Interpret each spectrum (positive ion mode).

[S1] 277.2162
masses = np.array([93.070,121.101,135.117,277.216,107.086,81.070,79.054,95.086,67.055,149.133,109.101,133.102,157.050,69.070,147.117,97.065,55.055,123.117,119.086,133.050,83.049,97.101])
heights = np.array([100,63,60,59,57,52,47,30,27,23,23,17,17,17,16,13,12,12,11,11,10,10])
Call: Ion formula C18H29O2+; adduct and structure open. Confidence 1.00. RT = 5.0 min.
Peak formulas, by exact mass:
- m/z 55.055 C4H7+
- m/z 67.055 C5H7+
- m/z 69.070 C5H9+
- m/z 79.054 C6H7+
- m/z 81.070 C6H9+
- m/z 83.049 C5H7O+
- m/z 93.070 C7H9+
- m/z 95.086 C7H11+
- m/z 97.065 C6H9O+
- m/z 97.101 C7H13+
- m/z 107.086 C8H11+
- m/z 109.101 C8H13+
- m/z 119.086 C9H11+
- m/z 121.101 C9H13+
- m/z 123.117 C9H15+
- m/z 133.102 C10H13+
- m/z 135.117 C10H15+
- m/z 147.117 C11H15+
- m/z 149.133 C11H17+
- m/z 277.216 precursor

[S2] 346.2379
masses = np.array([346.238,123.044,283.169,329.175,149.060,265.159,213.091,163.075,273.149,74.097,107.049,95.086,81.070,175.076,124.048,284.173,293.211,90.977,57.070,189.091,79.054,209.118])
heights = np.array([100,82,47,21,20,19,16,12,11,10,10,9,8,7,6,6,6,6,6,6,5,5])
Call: Ion formula C21H32NO3+; adduct and structure open. Confidence 0.91. RT = 4.9 min.
Peak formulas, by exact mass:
- m/z 57.070 C4H9+
- m/z 74.097 C4H12N+
- m/z 79.054 C6H7+
- m/z 81.070 C6H9+
- m/z 95.086 C7H11+
- m/z 107.049 C7H7O+
- m/z 123.044 C7H7O2+
- m/z 149.060 C9H9O2+
- m/z 163.075 C10H11O2+
- m/z 175.076 C11H11O2+
- m/z 189.091 C12H13O2+
- m/z 209.118 C12H17O3+
- m/z 265.159 C19H21O+ (C2H11NO2 lost)
- m/z 273.149 C17H21O3+ (C4H11N lost)
- m/z 283.169 C19H23O2+ (C2H9NO lost)
- m/z 346.238 precursor

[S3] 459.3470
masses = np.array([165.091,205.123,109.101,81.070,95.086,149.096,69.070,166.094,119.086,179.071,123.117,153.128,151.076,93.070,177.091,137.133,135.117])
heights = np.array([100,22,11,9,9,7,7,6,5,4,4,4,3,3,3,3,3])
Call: Ion formula C29H47O4+; adduct and structure open. Class: Prenol lipids. Confidence 1.00. RT = 5.3 min.
Peak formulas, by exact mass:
- m/z 69.070 C5H9+
- m/z 81.070 C6H9+
- m/z 95.086 C7H11+
- m/z 109.101 C8H13+
- m/z 119.086 C9H11+
- m/z 123.117 C9H15+
- m/z 149.096 C10H13O+
- m/z 165.091 C10H13O2+
- m/z 179.071 C10H11O3+
- m/z 205.123 C13H17O2+

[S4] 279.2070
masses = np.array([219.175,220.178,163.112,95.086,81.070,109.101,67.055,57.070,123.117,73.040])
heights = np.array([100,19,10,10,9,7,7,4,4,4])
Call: C16H27N2O2+; most likely C16H26N2O2 as [M+H]+. No structure assigned. Class: Benzene and substituted derivatives. Confidence 0.96. RT = 5.2 min.
Peak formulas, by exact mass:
- m/z 57.070 C4H9+
- m/z 67.055 C5H7+
- m/z 81.070 C6H9+
- m/z 95.086 C7H11+
- m/z 109.101 C8H13+
- m/z 163.112 C11H15O+
- m/z 219.175 C15H23O+ (CH4N2O lost)
Structure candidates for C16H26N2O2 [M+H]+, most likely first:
- (3,5-ditert-butyl-4-hydroxyphenyl)methylurea, CC(C)(C)c1cc(CNC(N)=O)cc(C(C)(C)C)c1O 0.19
- CN(Cc1cc(C(C)(C)C)c(O)c(C(C)(C)C)c1)N=O (in silico) 0.05
- something else 0.76

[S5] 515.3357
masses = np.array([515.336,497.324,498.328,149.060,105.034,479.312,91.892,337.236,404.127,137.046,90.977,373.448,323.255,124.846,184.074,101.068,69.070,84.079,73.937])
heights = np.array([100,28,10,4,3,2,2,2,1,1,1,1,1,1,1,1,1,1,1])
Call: C29H48NaO6+; most likely C29H48O6 as [M+Na]+. No structure assigned. Confidence 0.94. RT = 5.4 min.
Peak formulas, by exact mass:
- m/z 105.034 C7H5O+
- m/z 149.060 C9H9O2+
- m/z 323.255 C18H36NaO3+
- m/z 337.236 C18H34NaO4+
- m/z 497.324 C29H46NaO5+ (H2O lost)
- m/z 515.336 precursor

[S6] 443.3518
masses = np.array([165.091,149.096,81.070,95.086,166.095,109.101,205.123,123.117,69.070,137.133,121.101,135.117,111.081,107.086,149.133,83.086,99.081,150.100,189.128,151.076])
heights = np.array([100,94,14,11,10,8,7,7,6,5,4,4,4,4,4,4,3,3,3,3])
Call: Ion formula C29H47O3+; adduct and structure open. Class: Prenol lipids. Confidence 0.99. RT = 5.1 min.
Peak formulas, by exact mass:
- m/z 69.070 C5H9+
- m/z 81.070 C6H9+
- m/z 95.086 C7H11+
- m/z 109.101 C8H13+
- m/z 111.081 C7H11O+
- m/z 121.101 C9H13+
- m/z 123.117 C9H15+
- m/z 135.117 C10H15+
- m/z 137.133 C10H17+
- m/z 149.096 C10H13O+
- m/z 165.091 C10H13O2+
- m/z 205.123 C13H17O2+

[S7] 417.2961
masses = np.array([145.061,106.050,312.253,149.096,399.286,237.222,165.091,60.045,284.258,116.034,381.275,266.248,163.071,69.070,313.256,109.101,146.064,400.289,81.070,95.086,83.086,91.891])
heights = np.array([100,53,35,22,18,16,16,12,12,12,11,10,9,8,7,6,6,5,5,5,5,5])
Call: C21H41N2O6+; most likely C21H40N2O6 as [M+H]+. No structure assigned. Class: Carboxylic acids and derivatives. Confidence 0.98. RT = 5.2 min.
Peak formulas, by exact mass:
- m/z 60.045 C2H6NO+
- m/z 69.070 C5H9+
- m/z 81.070 C6H9+
- m/z 83.086 C6H11+
- m/z 95.086 C7H11+
- m/z 106.050 C3H8NO3+
- m/z 109.101 C8H13+
- m/z 116.034 C4H6NO3+
- m/z 145.061 C5H9N2O3+
- m/z 149.096 C10H13O+
- m/z 163.071 C5H11N2O4+
- m/z 165.091 C10H13O2+
- m/z 237.222 C16H29O+
- m/z 266.248 C17H32NO+
- m/z 284.258 C17H34NO2+
- m/z 312.253 C18H34NO3+
- m/z 381.275 C21H37N2O4+ (2 H2O lost)
- m/z 399.286 C21H39N2O5+ (H2O lost)
Structure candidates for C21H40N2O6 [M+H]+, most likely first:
- CCCCCCCCCCCCCC(O)CC(=O)NCC(=O)NC(CO)C(=O)O (in silico) 0.15
- CC(C)CCCCCCCCCCC(O)CC(=O)NCC(=O)NC(CO)C(=O)O (in silico) 0.06
- something else 0.79

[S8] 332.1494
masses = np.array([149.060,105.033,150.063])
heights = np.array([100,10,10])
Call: Best structure, with high confidence: Diethylene glycol dibenzoate, O=C(OCCOCCOC(=O)c1ccccc1)c1ccccc1 (C18H18O5, [M+NH4]+). Confidence 0.97. RT = 5.0 min.
Peak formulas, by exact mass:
- m/z 105.033 C7H5O+ benzoyl
- m/z 149.060 C9H9O2+
Structure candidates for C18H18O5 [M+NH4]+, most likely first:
- Diethylene glycol dibenzoate, O=C(OCCOCCOC(=O)c1ccccc1)c1ccccc1 0.97
- something else 0.03

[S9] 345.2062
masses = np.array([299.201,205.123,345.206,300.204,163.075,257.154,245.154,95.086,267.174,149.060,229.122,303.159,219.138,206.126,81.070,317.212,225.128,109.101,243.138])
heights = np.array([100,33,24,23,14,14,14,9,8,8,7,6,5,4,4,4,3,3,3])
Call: C21H29O4+; most likely C21H28O4 as [M+H]+. No structure assigned. Confidence 0.94. RT = 5.4 min.
Peak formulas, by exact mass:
- m/z 81.070 C6H9+
- m/z 95.086 C7H11+
- m/z 149.060 C9H9O2+
- m/z 163.075 C10H11O2+
- m/z 205.123 C13H17O2+
- m/z 219.138 C14H19O2+
- m/z 229.122 C15H17O2+
- m/z 245.154 C16H21O2+
- m/z 257.154 C17H21O2+ (C4H8O2 lost)
- m/z 267.174 C19H23O+ (C2H6O3 lost)
- m/z 299.201 C20H27O2+ (CH2O2 lost)
- m/z 303.159 C18H23O4+ (C3H6 lost)
- m/z 345.206 precursor

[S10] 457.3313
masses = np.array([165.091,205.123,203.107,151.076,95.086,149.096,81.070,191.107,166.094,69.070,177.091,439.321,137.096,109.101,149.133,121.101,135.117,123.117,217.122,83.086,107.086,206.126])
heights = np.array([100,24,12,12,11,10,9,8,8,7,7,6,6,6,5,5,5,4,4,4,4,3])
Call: Ion formula C29H45O4+; adduct and structure open. Class: Prenol lipids. Confidence 1.00. RT = 5.4 min.
Peak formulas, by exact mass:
- m/z 69.070 C5H9+
- m/z 81.070 C6H9+
- m/z 95.086 C7H11+
- m/z 109.101 C8H13+
- m/z 121.101 C9H13+
- m/z 123.117 C9H15+
- m/z 135.117 C10H15+
- m/z 137.096 C9H13O+
- m/z 149.096 C10H13O+
- m/z 149.133 C11H17+
- m/z 151.076 C9H11O2+
- m/z 165.091 C10H13O2+
- m/z 177.091 C11H13O2+
- m/z 191.107 C12H15O2+
- m/z 203.107 C13H15O2+
- m/z 205.123 C13H17O2+
- m/z 217.122 C14H17O2+
- m/z 439.321 C29H43O3+ (H2O lost)

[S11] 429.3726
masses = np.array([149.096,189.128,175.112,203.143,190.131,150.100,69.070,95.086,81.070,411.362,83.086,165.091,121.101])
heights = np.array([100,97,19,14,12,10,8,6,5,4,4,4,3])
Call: Ion formula C29H49O2+; adduct and structure open. Class: Prenol lipids. Confidence 1.00. RT = 5.3 min.
Peak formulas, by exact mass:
- m/z 69.070 C5H9+
- m/z 81.070 C6H9+
- m/z 95.086 C7H11+
- m/z 149.096 C10H13O+
- m/z 175.112 C12H15O+
- m/z 189.128 C13H17O+
- m/z 203.143 C14H19O+
- m/z 411.362 C29H47O+ (H2O lost)

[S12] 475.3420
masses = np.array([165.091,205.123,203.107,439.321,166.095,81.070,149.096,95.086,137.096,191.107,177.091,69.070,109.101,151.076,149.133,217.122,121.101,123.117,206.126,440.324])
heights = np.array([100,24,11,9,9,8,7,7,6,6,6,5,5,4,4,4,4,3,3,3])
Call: Ion formula C29H47O5+; adduct and structure open. Class: Prenol lipids. Confidence 0.99. RT = 5.4 min.
Peak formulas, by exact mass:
- m/z 69.070 C5H9+
- m/z 81.070 C6H9+
- m/z 95.086 C7H11+
- m/z 109.101 C8H13+
- m/z 137.096 C9H13O+
- m/z 149.096 C10H13O+
- m/z 149.133 C11H17+
- m/z 151.076 C9H11O2+
- m/z 165.091 C10H13O2+
- m/z 177.091 C11H13O2+
- m/z 191.107 C12H15O2+
- m/z 203.107 C13H15O2+
- m/z 205.123 C13H17O2+
- m/z 217.122 C14H17O2+
- m/z 439.321 C29H43O3+ (2 H2O lost)

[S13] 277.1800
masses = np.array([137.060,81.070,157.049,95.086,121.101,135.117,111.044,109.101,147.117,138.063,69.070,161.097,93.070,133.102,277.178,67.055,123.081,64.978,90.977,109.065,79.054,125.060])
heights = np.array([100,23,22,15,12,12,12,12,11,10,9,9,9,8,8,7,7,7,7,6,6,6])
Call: Ion formula C17H25O3+; adduct and structure open. Confidence 1.00. RT = 5.0 min.
Peak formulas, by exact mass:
- m/z 67.055 C5H7+
- m/z 69.070 C5H9+
- m/z 79.054 C6H7+
- m/z 81.070 C6H9+
- m/z 93.070 C7H9+
- m/z 95.086 C7H11+
- m/z 109.065 C7H9O+
- m/z 109.101 C8H13+
- m/z 111.044 C6H7O2+
- m/z 121.101 C9H13+
- m/z 123.081 C8H11O+
- m/z 125.060 C7H9O2+
- m/z 133.102 C10H13+
- m/z 135.117 C10H15+
- m/z 137.060 C8H9O2+
- m/z 147.117 C11H15+
- m/z 161.097 C11H13O+
- m/z 277.178 precursor

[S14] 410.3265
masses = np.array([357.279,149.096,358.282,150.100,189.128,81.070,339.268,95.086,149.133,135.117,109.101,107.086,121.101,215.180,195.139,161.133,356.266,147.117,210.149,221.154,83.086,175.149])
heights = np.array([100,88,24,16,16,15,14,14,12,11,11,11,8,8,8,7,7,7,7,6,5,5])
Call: Tentative: ChenoDeoxyCholic acid (C24H40O4, [M+NH4]+), C12CC(O)CCC1(C)C1CCC3(C)C(C(C)CCC(=O)O)CCC3C1C(O)C2, or a close isomer. Could also be Deoxycholic acid (CC(CCC(=O)O)C1CCC2C3CCC4CC(O)CCC4(C)C3CC(O)C12C). RT = 5.0 min.
Peak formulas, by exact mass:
- m/z 81.070 C6H9+
- m/z 83.086 C6H11+
- m/z 95.086 C7H11+
- m/z 107.086 C8H11+
- m/z 109.101 C8H13+
- m/z 121.101 C9H13+
- m/z 135.117 C10H15+
- m/z 147.117 C11H15+
- m/z 149.133 C11H17+
- m/z 161.133 C12H17+
- m/z 175.149 C13H19+
- m/z 195.139 C12H19O2+
- m/z 215.180 C16H23+
- m/z 221.154 C14H21O2+
- m/z 339.268 C24H35O+ (H9NO3 lost)
- m/z 357.279 C24H37O2+ (2 H2O + NH3 lost)

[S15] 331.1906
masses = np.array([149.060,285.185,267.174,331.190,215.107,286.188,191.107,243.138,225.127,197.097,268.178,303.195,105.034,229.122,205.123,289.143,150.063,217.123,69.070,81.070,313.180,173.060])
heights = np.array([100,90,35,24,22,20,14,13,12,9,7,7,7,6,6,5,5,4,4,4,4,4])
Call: Ion formula C20H27O4+; adduct and structure open. Class: Prenol lipids. Confidence 1.00. RT = 5.2 min.
Peak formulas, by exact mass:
- m/z 105.034 C7H5O+
- m/z 149.060 C9H9O2+
- m/z 191.107 C12H15O2+
- m/z 197.097 C14H13O+
- m/z 205.123 C13H17O2+
- m/z 215.107 C14H15O2+
- m/z 217.123 C14H17O2+
- m/z 225.127 C16H17O+
- m/z 229.122 C15H17O2+
- m/z 243.138 C16H19O2+ (C4H8O2 lost)
- m/z 267.174 C19H23O+ (CH2O2 + H2O lost)
- m/z 285.185 C19H25O2+ (CH2O2 lost)
- m/z 289.143 C17H21O4+ (C3H6 lost)
- m/z 303.195 C19H27O3+ (CO lost)
- m/z 331.190 precursor

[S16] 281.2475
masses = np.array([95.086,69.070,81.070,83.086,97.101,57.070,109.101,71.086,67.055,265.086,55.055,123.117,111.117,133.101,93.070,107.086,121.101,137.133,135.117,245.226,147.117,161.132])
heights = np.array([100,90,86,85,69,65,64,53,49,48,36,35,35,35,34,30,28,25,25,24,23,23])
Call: Ion formula C18H33O2+; adduct and structure open. Class: Fatty Acyls. Confidence 1.00. RT = 5.1 min.
Peak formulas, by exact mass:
- m/z 55.055 C4H7+
- m/z 57.070 C4H9+
- m/z 67.055 C5H7+
- m/z 69.070 C5H9+
- m/z 71.086 C5H11+
- m/z 81.070 C6H9+
- m/z 83.086 C6H11+
- m/z 93.070 C7H9+
- m/z 95.086 C7H11+
- m/z 97.101 C7H13+
- m/z 107.086 C8H11+
- m/z 109.101 C8H13+
- m/z 111.117 C8H15+
- m/z 121.101 C9H13+
- m/z 123.117 C9H15+
- m/z 133.101 C10H13+
- m/z 135.117 C10H15+
- m/z 137.133 C10H17+
- m/z 147.117 C11H15+
- m/z 245.226 C18H29+ (2 H2O lost)

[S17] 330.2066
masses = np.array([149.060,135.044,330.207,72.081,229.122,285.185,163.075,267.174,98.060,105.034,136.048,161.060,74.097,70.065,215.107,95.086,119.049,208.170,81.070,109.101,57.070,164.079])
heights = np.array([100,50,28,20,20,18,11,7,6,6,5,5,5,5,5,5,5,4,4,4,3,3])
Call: C20H28NO3+; most likely C20H27NO3 as [M+H]+. No structure assigned. Confidence 0.94. RT = 5.3 min.
Peak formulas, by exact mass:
- m/z 70.065 C4H8N+
- m/z 72.081 C4H10N+
- m/z 74.097 C4H12N+
- m/z 95.086 C7H11+
- m/z 98.060 C5H8NO+
- m/z 105.034 C7H5O+
- m/z 119.049 C8H7O+
- m/z 135.044 C8H7O2+
- m/z 149.060 C9H9O2+
- m/z 161.060 C10H9O2+
- m/z 163.075 C10H11O2+
- m/z 215.107 C14H15O2+
- m/z 229.122 C15H17O2+
- m/z 267.174 C19H23O+ (CH5NO2 lost)
- m/z 285.185 C19H25O2+ (CH3NO lost)
- m/z 330.207 precursor
Structure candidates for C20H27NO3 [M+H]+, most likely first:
- Piperamide-C9:1, O=C(CCCCCCC=Cc1ccc2c(c1)OCO2)N1CCCC1 0.30
- CC(C)CNC(=O)C=CCCCC=CCc1ccc2c(c1)OCO2 0.05
- something else 0.65

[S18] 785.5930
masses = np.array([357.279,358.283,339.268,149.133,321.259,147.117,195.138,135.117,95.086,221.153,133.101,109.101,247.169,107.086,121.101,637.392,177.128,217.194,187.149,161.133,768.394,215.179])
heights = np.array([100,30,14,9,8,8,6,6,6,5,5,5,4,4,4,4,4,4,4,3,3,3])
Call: Ion formula C48H81O8+; adduct and structure open. Class: Steroids and steroid derivatives. Confidence 1.00. RT = 5.0 min.
Peak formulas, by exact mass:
- m/z 95.086 C7H11+
- m/z 109.101 C8H13+
- m/z 133.101 C10H13+
- m/z 135.117 C10H15+
- m/z 147.117 C11H15+
- m/z 149.133 C11H17+
- m/z 195.138 C12H19O2+
- m/z 221.153 C14H21O2+
- m/z 247.169 C16H23O2+
- m/z 321.259 C24H33+
- m/z 339.268 C24H35O+
- m/z 357.279 C24H37O2+
Structure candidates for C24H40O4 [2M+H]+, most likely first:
- Deoxycholic acid, CC(CCC(=O)O)C1CCC2C3CCC4CC(O)CCC4(C)C3CC(O)C12C 0.30
- ChenoDeoxyCholic acid, CC(CCC(=O)O)C1CCC2C3C(O)CC4CC(O)CCC4(C)C3CCC12C 0.14
- Hyodeoxycholic acid, CC(CCC(=O)O)C1CCC2C3CC(O)C4CC(O)CCC4(C)C3CCC12C 0.07
- 1beta,3alpha-Dihydroxy-5beta-cholan-24-oic Acid, CC(CCC(=O)O)C1CCC2C3CCC4CC(O)CC(O)C4(C)C3CCC12C 0.04
- CC(CCC(=O)O)C1CCC2C3CCC4CC(O)CCC4(C)C3C(O)CC12C 0.04
- something else 0.41

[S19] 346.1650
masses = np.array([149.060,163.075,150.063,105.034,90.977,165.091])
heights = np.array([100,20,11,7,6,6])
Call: C19H24NO5+; most likely C19H20O5 as [M+NH4]+. No structure assigned. Confidence 0.95. RT = 5.1 min.
Peak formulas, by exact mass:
- m/z 105.034 C7H5O+
- m/z 149.060 C9H9O2+
- m/z 163.075 C10H11O2+
- m/z 165.091 C10H13O2+
Structure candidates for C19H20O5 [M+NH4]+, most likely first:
- 3-(2-benzoyloxyethoxy)propyl benzoate, O=C(OCCCOCCOC(=O)c1ccccc1)c1ccccc1 0.29
- 2-(2-benzoyloxypropoxy)ethyl benzoate, CC(COCCOC(=O)c1ccccc1)OC(=O)c1ccccc1 0.20
- 2-(1-benzoyloxypropan-2-yloxy)ethyl benzoate, CC(COC(=O)c1ccccc1)OCCOC(=O)c1ccccc1 0.06
- something else 0.45

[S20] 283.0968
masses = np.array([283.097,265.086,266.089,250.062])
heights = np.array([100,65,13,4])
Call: C17H15O4+; most likely C17H14O4 as [M+H]+. No structure assigned. Confidence 0.93. RT = 4.9 min.
Peak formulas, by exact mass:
- m/z 265.086 C17H13O3+ (H2O lost)
- m/z 283.097 precursor

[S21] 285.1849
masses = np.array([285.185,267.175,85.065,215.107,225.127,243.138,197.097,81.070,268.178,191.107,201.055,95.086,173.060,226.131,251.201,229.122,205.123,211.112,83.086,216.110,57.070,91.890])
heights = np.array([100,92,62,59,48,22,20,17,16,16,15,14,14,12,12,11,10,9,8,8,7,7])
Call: Ion formula C19H25O2+; adduct and structure open. Confidence 1.00. RT = 5.2 min.
Peak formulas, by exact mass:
- m/z 57.070 C4H9+
- m/z 81.070 C6H9+
- m/z 83.086 C6H11+
- m/z 85.065 C5H9O+
- m/z 95.086 C7H11+
- m/z 173.060 C11H9O2+
- m/z 191.107 C12H15O2+ (C7H10 lost)
- m/z 197.097 C14H13O+ (C5H12O lost)
- m/z 205.123 C13H17O2+ (C6H8 lost)
- m/z 211.112 C15H15O+ (C4H10O lost)
- m/z 215.107 C14H15O2+ (C5H10 lost)
- m/z 225.127 C16H17O+ (C3H8O lost)
- m/z 229.122 C15H17O2+ (C4H8 lost)
- m/z 243.138 C16H19O2+ (C3H6 lost)
- m/z 267.175 C19H23O+ (H2O lost)
- m/z 285.185 precursor

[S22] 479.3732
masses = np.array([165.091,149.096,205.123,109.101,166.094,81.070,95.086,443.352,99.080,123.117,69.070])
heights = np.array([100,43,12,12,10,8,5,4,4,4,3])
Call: C29H51O5+; most likely C29H50O5 as [M+H]+. No structure assigned. Confidence 0.96. RT = 5.1 min.
Peak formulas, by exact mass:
- m/z 81.070 C6H9+
- m/z 95.086 C7H11+
- m/z 109.101 C8H13+
- m/z 149.096 C10H13O+
- m/z 165.091 C10H13O2+
- m/z 205.123 C13H17O2+
Structure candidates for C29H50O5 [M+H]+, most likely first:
- Cc1c(C)c2c(c(C)c1O)CCC(C)(CCCC(C)CCCC(C)(O)CCC(O)C(C)(C)O)O2 0.30
- Cc1c(C)c2c(c(C)c1O)CCC(C)(CCCC(CO)CCCC(CO)CCCC(C)CO)O2 0.12
- CCC(O)C(O)CCC(C)(O)CCCC(C)CCCC1(C)CCc2c(C)c(O)c(C)c(C)c2O1 0.06
- something else 0.52

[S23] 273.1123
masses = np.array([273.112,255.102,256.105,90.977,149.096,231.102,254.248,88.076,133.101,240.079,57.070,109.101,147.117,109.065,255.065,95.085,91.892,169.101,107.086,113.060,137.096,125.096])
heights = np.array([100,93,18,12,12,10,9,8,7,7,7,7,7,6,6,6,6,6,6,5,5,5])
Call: Ion formula C16H17O4+; adduct and structure open. Confidence 0.99. RT = 4.9 min.
Peak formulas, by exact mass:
- m/z 57.070 C4H9+
- m/z 95.085 C7H11+
- m/z 107.086 C8H11+
- m/z 109.065 C7H9O+
- m/z 109.101 C8H13+
- m/z 113.060 C6H9O2+
- m/z 125.096 C8H13O+
- m/z 133.101 C10H13+
- m/z 137.096 C9H13O+
- m/z 149.096 C10H13O+
- m/z 169.101 C13H13+
- m/z 231.102 C14H15O3+ (C2H2O lost)
- m/z 255.102 C16H15O3+ (H2O lost)
- m/z 273.112 precursor

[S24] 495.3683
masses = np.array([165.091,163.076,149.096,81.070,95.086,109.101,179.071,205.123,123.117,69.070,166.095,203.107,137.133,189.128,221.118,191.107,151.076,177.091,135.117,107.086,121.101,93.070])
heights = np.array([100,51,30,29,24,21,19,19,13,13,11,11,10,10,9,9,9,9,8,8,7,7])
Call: C29H51O6+; most likely C29H50O6 as [M+H]+. No structure assigned. Class: Prenol lipids. Confidence 0.90. RT = 5.0 min.
Peak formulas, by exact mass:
- m/z 69.070 C5H9+
- m/z 81.070 C6H9+
- m/z 93.070 C7H9+
- m/z 95.086 C7H11+
- m/z 107.086 C8H11+
- m/z 109.101 C8H13+
- m/z 121.101 C9H13+
- m/z 123.117 C9H15+
- m/z 135.117 C10H15+
- m/z 137.133 C10H17+
- m/z 149.096 C10H13O+
- m/z 151.076 C9H11O2+
- m/z 163.076 C10H11O2+
- m/z 165.091 C10H13O2+
- m/z 177.091 C11H13O2+
- m/z 179.071 C10H11O3+
- m/z 189.128 C13H17O+
- m/z 191.107 C12H15O2+
- m/z 203.107 C13H15O2+
- m/z 205.123 C13H17O2+
- m/z 221.118 C13H17O3+

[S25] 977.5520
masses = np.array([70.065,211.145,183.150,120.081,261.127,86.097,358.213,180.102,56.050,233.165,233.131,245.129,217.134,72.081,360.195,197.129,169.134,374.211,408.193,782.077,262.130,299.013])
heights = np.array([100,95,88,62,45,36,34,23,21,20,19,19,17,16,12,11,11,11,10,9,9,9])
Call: C51H77N8O9S+; most likely C51H76N8O9S as [M+H]+. No structure assigned. Confidence 0.91. RT = 5.1 min.
Peak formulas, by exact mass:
- m/z 56.050 C3H6N+
- m/z 70.065 C4H8N+
- m/z 72.081 C4H10N+
- m/z 86.097 C5H12N+
- m/z 120.081 C8H10N+
- m/z 169.134 C9H17N2O+
- m/z 183.150 C10H19N2O+
- m/z 217.134 C13H17N2O+
- m/z 233.131 C10H21N2O2S+
- m/z 233.165 C14H21N2O+
- m/z 360.195 C16H30N3O4S+
Structure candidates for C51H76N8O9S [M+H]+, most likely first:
- Cyclolinopeptide E, CCC(C)C1NC(=O)C(Cc2ccccc2)NC(=O)C(C(C)CC)NC(=O)C2CCCN2C(=O)C(Cc2ccccc2)NC(=O)C(C(C)C)NC(=O)C(C(C)CC)NC(=O)C(CC[S+](C)[O-])NC1=O 0.19
- CCC(C)C1N=C(O)C(Cc2ccccc2)N=C(O)C(CC(C)C)N=C(O)C2CCCN2C(=O)C(Cc2ccccc2)N=C(O)C(C(C)C)N=C(O)C(CC(C)C)N=C(O)C(CC[S+](C)[O-])N=C1O 0.19
- something else 0.62

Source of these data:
Source: Homo sapiens
Acquired on: Q Exactive
Study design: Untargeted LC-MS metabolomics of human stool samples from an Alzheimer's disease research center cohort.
This injection: material: stool
Project: U19 Stanford ADRC Samples
Repository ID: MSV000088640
